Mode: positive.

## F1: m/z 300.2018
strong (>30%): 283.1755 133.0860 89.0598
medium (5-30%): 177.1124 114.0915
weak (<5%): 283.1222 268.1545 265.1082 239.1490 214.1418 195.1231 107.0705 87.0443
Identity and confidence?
Best structure, with high confidence: Hexaethylene glycol, OCCOCCOCCOCCOCCOCCO (C12H26O7, [M+NH4]+). Class: Organooxygen compounds. RT = 180 s.
Annotated peaks: 283.1755: C12H27O7+ | 133.0860: C6H13O3+ | 89.0598: C4H9O2+
Candidates for C12H26O7 [M+NH4]+, with the chance of each: 0.94 Hexaethylene glycol, OCCOCCOCCOCCOCCOCCO | 0.06 not listed

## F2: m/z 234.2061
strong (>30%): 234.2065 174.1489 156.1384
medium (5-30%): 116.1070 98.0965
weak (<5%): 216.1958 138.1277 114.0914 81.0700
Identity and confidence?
The ion is C12H28NO3+. RT = 161 s.
Annotated peaks: 234.2065: C12H28NO3+ (precursor) | 174.1489: C9H20NO2+ | 156.1384: C9H18NO+ | 116.1070: C6H14NO+ | 114.0914: C6H12NO+ | 98.0965: C6H12N+

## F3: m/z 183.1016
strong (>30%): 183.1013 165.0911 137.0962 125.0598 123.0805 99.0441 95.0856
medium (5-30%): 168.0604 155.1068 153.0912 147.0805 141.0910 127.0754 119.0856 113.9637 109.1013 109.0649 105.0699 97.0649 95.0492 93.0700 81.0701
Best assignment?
The ion is C10H15O3+. RT = 179 s.
Annotated peaks: 183.1013: C10H15O3+ (precursor) | 165.0911: C10H13O2+ | 155.1068: C9H15O2+ | 153.0912: C9H13O2+ | 147.0805: C10H11O+ | 141.0910: C8H13O2+ | 137.0962: C9H13O+ | 127.0754: C7H11O2+ | 125.0598: C7H9O2+ | 123.0805: C8H11O+ | 119.0856: C9H11+ | 109.1013: C8H13+ | 109.0649: C7H9O+ | 105.0699: C8H9+ | 99.0441: C5H7O2+ | 97.0649: C6H9O+ | 95.0856: C7H11+ | 95.0492: C6H7O+ | 93.0700: C7H9+ | 81.0701: C6H9+

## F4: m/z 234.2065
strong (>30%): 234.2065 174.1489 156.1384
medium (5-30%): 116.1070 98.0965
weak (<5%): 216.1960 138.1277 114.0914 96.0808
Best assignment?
The ion is C12H28NO3+. Class: Organooxygen compounds. RT = 167 s.
Annotated peaks: 234.2065: C12H28NO3+ (precursor) | 174.1489: C9H20NO2+ | 156.1384: C9H18NO+ | 116.1070: C6H14NO+ | 114.0914: C6H12NO+ | 98.0965: C6H12N+

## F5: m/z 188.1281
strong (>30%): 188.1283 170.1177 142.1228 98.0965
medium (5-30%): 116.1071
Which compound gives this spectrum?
The ion is C9H18NO3+. RT = 166 s.
Annotated peaks: 188.1283: C9H18NO3+ (precursor) | 170.1177: C9H16NO2+ | 142.1228: C8H16NO+ | 116.1071: C6H14NO+ | 98.0965: C6H12N+

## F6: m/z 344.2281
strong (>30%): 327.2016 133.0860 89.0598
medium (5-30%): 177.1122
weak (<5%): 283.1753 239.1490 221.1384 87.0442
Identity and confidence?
Best structure, with high confidence: heptaethylene glycol, OCCOCCOCCOCCOCCOCCOCCO (C14H30O8, [M+NH4]+). RT = 184 s.
Annotated peaks: 327.2016: C14H31O8+ | 177.1122: C8H17O4+ | 133.0860: C6H13O3+ | 89.0598: C4H9O2+
Candidates for C14H30O8 [M+NH4]+, with the chance of each: 0.96 heptaethylene glycol, OCCOCCOCCOCCOCCOCCOCCO | 0.04 not listed

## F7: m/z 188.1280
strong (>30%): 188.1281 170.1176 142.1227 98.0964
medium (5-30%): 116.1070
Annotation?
The ion is C9H18NO3+. RT = 178 s.
Annotated peaks: 188.1281: C9H18NO3+ (precursor) | 170.1176: C9H16NO2+ | 142.1227: C8H16NO+ | 116.1070: C6H14NO+ | 98.0964: C6H12N+

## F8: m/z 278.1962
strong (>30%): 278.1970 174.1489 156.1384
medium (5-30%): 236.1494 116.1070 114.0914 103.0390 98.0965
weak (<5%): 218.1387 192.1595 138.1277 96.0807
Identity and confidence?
The ion is C13H28NO5+. RT = 164 s.
Annotated peaks: 278.1970: C13H28NO5+ (precursor) | 236.1494: C10H22NO5+ | 218.1387: C10H20NO4+ | 174.1489: C9H20NO2+ | 156.1384: C9H18NO+ | 116.1070: C6H14NO+ | 114.0914: C6H12NO+ | 103.0390: C4H7O3+ | 98.0965: C6H12N+

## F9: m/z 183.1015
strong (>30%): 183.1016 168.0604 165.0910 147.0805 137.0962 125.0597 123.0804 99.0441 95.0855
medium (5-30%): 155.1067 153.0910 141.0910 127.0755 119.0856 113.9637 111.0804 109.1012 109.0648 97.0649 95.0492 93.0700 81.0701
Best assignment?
The ion is C10H15O3+. RT = 173 s.
Annotated peaks: 183.1016: C10H15O3+ (precursor) | 165.0910: C10H13O2+ | 155.1067: C9H15O2+ | 153.0910: C9H13O2+ | 147.0805: C10H11O+ | 141.0910: C8H13O2+ | 137.0962: C9H13O+ | 127.0755: C7H11O2+ | 125.0597: C7H9O2+ | 123.0804: C8H11O+ | 119.0856: C9H11+ | 111.0804: C7H11O+ | 109.1012: C8H13+ | 109.0648: C7H9O+ | 99.0441: C5H7O2+ | 97.0649: C6H9O+ | 95.0855: C7H11+ | 95.0492: C6H7O+ | 93.0700: C7H9+ | 81.0701: C6H9+

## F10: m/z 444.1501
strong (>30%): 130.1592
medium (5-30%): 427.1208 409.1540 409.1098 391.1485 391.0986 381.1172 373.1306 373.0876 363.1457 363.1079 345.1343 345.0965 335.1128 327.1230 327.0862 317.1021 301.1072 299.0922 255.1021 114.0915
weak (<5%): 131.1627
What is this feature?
The ion is C19H26NO11+. RT = 174 s.
Annotated peaks: 381.1172: C18H21O9+ | 363.1079: C18H19O8+ | 345.0965: C18H17O7+ | 335.1128: C17H19O7+ | 327.0862: C18H15O6+ | 317.1021: C17H17O6+ | 301.1072: C17H17O5+ | 299.0922: C17H15O5+ | 255.1021: C16H15O3+

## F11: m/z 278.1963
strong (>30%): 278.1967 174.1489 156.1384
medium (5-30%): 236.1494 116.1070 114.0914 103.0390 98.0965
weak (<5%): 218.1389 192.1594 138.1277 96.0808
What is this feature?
The ion is C13H28NO5+. Class: Carboxylic acids and derivatives. RT = 181 s.
Annotated peaks: 278.1967: C13H28NO5+ (precursor) | 236.1494: C10H22NO5+ | 218.1389: C10H20NO4+ | 174.1489: C9H20NO2+ | 156.1384: C9H18NO+ | 116.1070: C6H14NO+ | 114.0914: C6H12NO+ | 103.0390: C4H7O3+ | 98.0965: C6H12N+

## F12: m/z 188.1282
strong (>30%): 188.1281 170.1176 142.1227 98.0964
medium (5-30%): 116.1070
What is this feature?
The ion is C9H18NO3+. RT = 172 s.
Annotated peaks: 188.1281: C9H18NO3+ (precursor) | 170.1176: C9H16NO2+ | 142.1227: C8H16NO+ | 116.1070: C6H14NO+ | 98.0964: C6H12N+

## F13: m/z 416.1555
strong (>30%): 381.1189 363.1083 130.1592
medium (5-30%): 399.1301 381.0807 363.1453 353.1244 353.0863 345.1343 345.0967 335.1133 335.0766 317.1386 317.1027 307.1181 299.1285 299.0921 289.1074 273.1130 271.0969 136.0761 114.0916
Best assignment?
The ion is C18H26NO10+. RT = 169 s.
Annotated peaks: 381.1189: C18H21O9+ | 363.1083: C18H19O8+ | 353.0863: C16H17O9+ | 345.0967: C18H17O7+ | 335.1133: C17H19O7+ | 335.0766: C16H15O8+ | 317.1027: C17H17O6+ | 307.1181: C16H19O6+ | 299.0921: C17H15O5+ | 289.1074: C16H17O5+ | 273.1130: C16H17O4+ | 271.0969: C16H15O4+

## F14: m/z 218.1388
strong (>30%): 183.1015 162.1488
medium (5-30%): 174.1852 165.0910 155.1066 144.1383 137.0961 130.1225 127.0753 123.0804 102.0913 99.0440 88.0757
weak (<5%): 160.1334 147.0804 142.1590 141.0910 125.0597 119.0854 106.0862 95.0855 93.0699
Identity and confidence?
The ion is C10H20NO4+. RT = 184 s.
Annotated peaks: 183.1015: C10H15O3+ | 165.0910: C10H13O2+ | 162.1488: C8H20NO2+ | 155.1066: C9H15O2+ | 141.0910: C8H13O2+ | 137.0961: C9H13O+ | 127.0753: C7H11O2+ | 123.0804: C8H11O+ | 99.0440: C5H7O2+

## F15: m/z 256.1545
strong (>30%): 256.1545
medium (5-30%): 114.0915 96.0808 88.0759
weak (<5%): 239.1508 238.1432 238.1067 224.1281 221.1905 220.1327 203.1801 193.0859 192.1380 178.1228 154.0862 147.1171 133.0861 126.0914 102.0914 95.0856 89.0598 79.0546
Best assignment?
The ion is C13H22NO4+. RT = 170 s.
Annotated peaks: 256.1545: C13H22NO4+ (precursor) | 238.1432: C13H20NO3+ | 224.1281: C12H18NO3+ | 220.1327: C13H18NO2+ | 193.0859: C11H13O3+ | 192.1380: C12H18NO+ | 178.1228: C11H16NO+ | 154.0862: C8H12NO2+ | 147.1171: C11H15+ | 133.0861: C6H13O3+ | 126.0914: C7H12NO+ | 114.0915: C6H12NO+ | 102.0914: C5H12NO+ | 96.0808: C6H10N+ | 95.0856: C7H11+ | 89.0598: C4H9O2+ | 88.0759: C4H10NO+ | 79.0546: C6H7+

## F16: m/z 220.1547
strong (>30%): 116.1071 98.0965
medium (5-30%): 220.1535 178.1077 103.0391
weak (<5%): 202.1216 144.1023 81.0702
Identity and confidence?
The ion is C10H22NO4+. RT = 160 s.
Annotated peaks: 220.1535: C10H22NO4+ (precursor) | 178.1077: C7H16NO4+ | 116.1071: C6H14NO+ | 103.0391: C4H7O3+ | 98.0965: C6H12N+

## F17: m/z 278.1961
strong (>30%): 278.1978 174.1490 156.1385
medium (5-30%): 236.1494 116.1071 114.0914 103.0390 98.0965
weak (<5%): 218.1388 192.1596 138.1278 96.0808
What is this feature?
The ion is C13H28NO5+. Class: Carboxylic acids and derivatives. RT = 158 s.
Annotated peaks: 278.1978: C13H28NO5+ (precursor) | 236.1494: C10H22NO5+ | 218.1388: C10H20NO4+ | 174.1490: C9H20NO2+ | 156.1385: C9H18NO+ | 116.1071: C6H14NO+ | 114.0914: C6H12NO+ | 103.0390: C4H7O3+ | 98.0965: C6H12N+

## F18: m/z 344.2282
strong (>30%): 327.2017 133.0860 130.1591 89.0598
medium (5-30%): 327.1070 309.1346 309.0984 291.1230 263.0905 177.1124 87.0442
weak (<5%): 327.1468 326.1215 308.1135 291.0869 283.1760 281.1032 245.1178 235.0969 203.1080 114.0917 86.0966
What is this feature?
The ion is C14H34NO8+. RT = 172 s.
Annotated peaks: 327.2017: C14H31O8+ | 177.1124: C8H17O4+ | 133.0860: C6H13O3+ | 89.0598: C4H9O2+ | 87.0442: C4H7O2+

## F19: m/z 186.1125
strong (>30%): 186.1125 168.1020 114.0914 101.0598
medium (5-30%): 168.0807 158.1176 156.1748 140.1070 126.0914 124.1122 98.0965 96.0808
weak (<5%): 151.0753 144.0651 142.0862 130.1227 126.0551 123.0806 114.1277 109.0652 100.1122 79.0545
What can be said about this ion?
The ion is C9H16NO3+. RT = 181 s.
Annotated peaks: 186.1125: C9H16NO3+ (precursor) | 168.1020: C9H14NO2+ | 158.1176: C8H16NO2+ | 151.0753: C9H11O2+ | 140.1070: C8H14NO+ | 130.1227: C7H16NO+ | 126.0914: C7H12NO+ | 126.0551: C6H8NO2+ | 124.1122: C8H14N+ | 114.1277: C7H16N+ | 114.0914: C6H12NO+ | 101.0598: C5H9O2+ | 100.1122: C6H14N+ | 98.0965: C6H12N+ | 96.0808: C6H10N+

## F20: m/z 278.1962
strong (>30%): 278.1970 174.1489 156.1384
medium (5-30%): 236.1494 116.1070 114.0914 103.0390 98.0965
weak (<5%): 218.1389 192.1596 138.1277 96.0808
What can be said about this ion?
The ion is C13H28NO5+. Class: Carboxylic acids and derivatives. RT = 176 s.
Annotated peaks: 278.1970: C13H28NO5+ (precursor) | 236.1494: C10H22NO5+ | 218.1389: C10H20NO4+ | 174.1489: C9H20NO2+ | 156.1384: C9H18NO+ | 116.1070: C6H14NO+ | 114.0914: C6H12NO+ | 103.0390: C4H7O3+ | 98.0965: C6H12N+

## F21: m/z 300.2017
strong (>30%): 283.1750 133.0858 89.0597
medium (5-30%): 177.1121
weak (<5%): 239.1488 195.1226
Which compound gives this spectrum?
Best structure, with high confidence: Hexaethylene glycol, OCCOCCOCCOCCOCCOCCO (C12H26O7, [M+NH4]+). Class: Organooxygen compounds. RT = 174 s.
Annotated peaks: 283.1750: C12H27O7+ | 195.1226: C8H19O5+ | 133.0858: C6H13O3+ | 89.0597: C4H9O2+
Candidates for C12H26O7 [M+NH4]+, with the chance of each: 0.95 Hexaethylene glycol, OCCOCCOCCOCCOCCOCCO | 0.05 not listed

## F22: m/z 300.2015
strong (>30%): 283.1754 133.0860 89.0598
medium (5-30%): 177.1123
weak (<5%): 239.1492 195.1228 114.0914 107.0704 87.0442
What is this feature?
Best structure, with high confidence: Hexaethylene glycol, OCCOCCOCCOCCOCCOCCO (C12H26O7, [M+NH4]+). Class: Organooxygen compounds. RT = 162 s.
Annotated peaks: 283.1754: C12H27O7+ | 133.0860: C6H13O3+ | 89.0598: C4H9O2+
Candidates for C12H26O7 [M+NH4]+, with the chance of each: 0.95 Hexaethylene glycol, OCCOCCOCCOCCOCCOCCO | 0.05 not listed

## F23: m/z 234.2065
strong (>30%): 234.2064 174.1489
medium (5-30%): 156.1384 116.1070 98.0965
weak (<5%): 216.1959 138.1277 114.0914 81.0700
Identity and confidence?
The ion is C12H28NO3+. Class: Organooxygen compounds. RT = 173 s.
Annotated peaks: 234.2064: C12H28NO3+ (precursor) | 174.1489: C9H20NO2+ | 156.1384: C9H18NO+ | 116.1070: C6H14NO+ | 114.0914: C6H12NO+ | 98.0965: C6H12N+

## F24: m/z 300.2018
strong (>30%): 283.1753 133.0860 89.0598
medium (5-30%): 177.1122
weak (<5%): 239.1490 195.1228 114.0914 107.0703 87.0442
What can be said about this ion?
Best structure, with high confidence: Hexaethylene glycol, OCCOCCOCCOCCOCCOCCO (C12H26O7, [M+NH4]+). Class: Organooxygen compounds. RT = 168 s.
Annotated peaks: 283.1753: C12H27O7+ | 195.1228: C8H19O5+ | 133.0860: C6H13O3+ | 89.0598: C4H9O2+
Candidates for C12H26O7 [M+NH4]+, with the chance of each: 0.95 Hexaethylene glycol, OCCOCCOCCOCCOCCOCCO | 0.05 not listed

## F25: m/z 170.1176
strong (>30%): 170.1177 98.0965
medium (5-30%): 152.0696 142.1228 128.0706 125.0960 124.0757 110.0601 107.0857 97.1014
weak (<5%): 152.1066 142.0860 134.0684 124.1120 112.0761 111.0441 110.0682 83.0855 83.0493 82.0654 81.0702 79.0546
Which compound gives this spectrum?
The ion is C9H16NO2+. RT = 171 s.
Annotated peaks: 170.1177: C9H16NO2+ (precursor) | 152.1066: C9H14NO+ | 142.1228: C8H16NO+ | 142.0860: C7H12NO2+ | 128.0706: C6H10NO2+ | 125.0960: C8H13O+ | 124.1120: C8H14N+ | 124.0757: C7H10NO+ | 112.0761: C6H10NO+ | 111.0441: C6H7O2+ | 110.0601: C6H8NO+ | 107.0857: C8H11+ | 98.0965: C6H12N+ | 97.1014: C7H13+ | 83.0855: C6H11+ | 83.0493: C5H7O+ | 82.0654: C5H8N+ | 81.0702: C6H9+ | 79.0546: C6H7+

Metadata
Source given for the study: environmental samples
Acquired on: Q Exactive
Study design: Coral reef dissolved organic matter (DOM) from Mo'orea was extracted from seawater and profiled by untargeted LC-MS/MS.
Material: seawater DOM (PPL extract)
Setting: coral reef, Mo'orea
Method: Q Exactive LC-MS/MS, PPL extract
Data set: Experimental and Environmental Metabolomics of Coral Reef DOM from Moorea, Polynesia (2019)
